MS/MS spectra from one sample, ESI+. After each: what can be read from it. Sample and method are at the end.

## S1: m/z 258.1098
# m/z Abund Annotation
86.0974 4
101.0388 3
104.1073 100 C5H14NO+
125.0004 4
184.0732 6
258.1101 47 precursor
-> Composition C8H21NO6P+; not identified further. Class: Glycerophospholipids. (p = 1.00). Retention 285 s.

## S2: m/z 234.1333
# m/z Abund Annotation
51.0214 4
54.9497 4
68.9655 5
111.0445 10 C6H7O2+
129.0550 5 C6H9O3+
173.0810 37 C8H13O4+ (loss of C2H7NO)
213.0428 5
217.1070 100 C10H17O5+ (loss of NH3)
-> Lactone G (AA-DEG), O=C1CCCCC(=O)OCCOCCO1 or a close isomer (C10H16O5, [M+NH4]+). (p = 0.93). Retention 256 s.
Possible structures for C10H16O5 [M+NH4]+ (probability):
0.45 Lactone G (AA-DEG), O=C1CCCCC(=O)OCCOCCO1
0.55 none of these

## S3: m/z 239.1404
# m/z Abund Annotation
57.0706 6 C4H9+
89.0603 24
98.9846 77 H4O4P+
127.0157 100 C2H8O4P+
153.0778 5
183.0779 6 C6H16O4P+ (loss of C4H8)
-> Likely formula C10H23O4P ([M+H]+, ion C10H24O4P+). (p = 0.96). Retention 264 s.

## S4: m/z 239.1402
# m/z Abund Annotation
72.8991 4
98.9846 86 H4O4P+
127.0157 100 C2H8O4P+
183.0780 9 C6H16O4P+ (loss of C4H8)
218.2601 6
-> Likely formula C10H23O4P ([M+H]+, ion C10H24O4P+). (p = 0.96). Retention 305 s.

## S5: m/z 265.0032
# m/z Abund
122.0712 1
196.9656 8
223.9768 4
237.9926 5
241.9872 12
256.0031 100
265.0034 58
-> Not annotated. Retention 266 s.

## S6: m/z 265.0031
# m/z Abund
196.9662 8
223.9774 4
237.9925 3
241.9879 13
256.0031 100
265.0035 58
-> No confident match or formula. Retention 301 s.

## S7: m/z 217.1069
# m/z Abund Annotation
101.0606 8 C5H9O2+
111.0444 53 C6H7O2+
129.0549 12 C6H9O3+ (loss of C4H8O2)
150.0280 6
155.0703 88 C8H11O3+ (loss of C2H6O2)
169.2077 6
173.0809 89 C8H13O4+ (loss of C2H4O)
217.1074 100 precursor
-> Composition C10H17O5+; not identified further. (p = 0.99). Retention 333 s.

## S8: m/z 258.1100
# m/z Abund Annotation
86.0973 3
104.1074 100 C5H14NO+
125.0004 12 C2H6O4P+
134.0076 3
156.8168 3
184.0747 11
258.1101 26 precursor
-> Composition C8H21NO6P+; not identified further. Class: Glycerophospholipids. (p = 1.00). Retention 242 s.

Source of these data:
Source: Mus musculus
Mass spectrometer: Q Exactive
Preparation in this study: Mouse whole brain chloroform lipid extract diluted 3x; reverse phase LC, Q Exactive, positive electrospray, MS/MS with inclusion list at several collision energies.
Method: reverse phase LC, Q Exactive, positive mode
Extract: chloroform lipid extract, 3x diluted
Material: whole brain
Genotype: wild type
Dataset: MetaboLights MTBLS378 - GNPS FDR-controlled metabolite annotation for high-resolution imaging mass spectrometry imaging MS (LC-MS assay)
Tags: GNPS Metabolomics MetaboLights
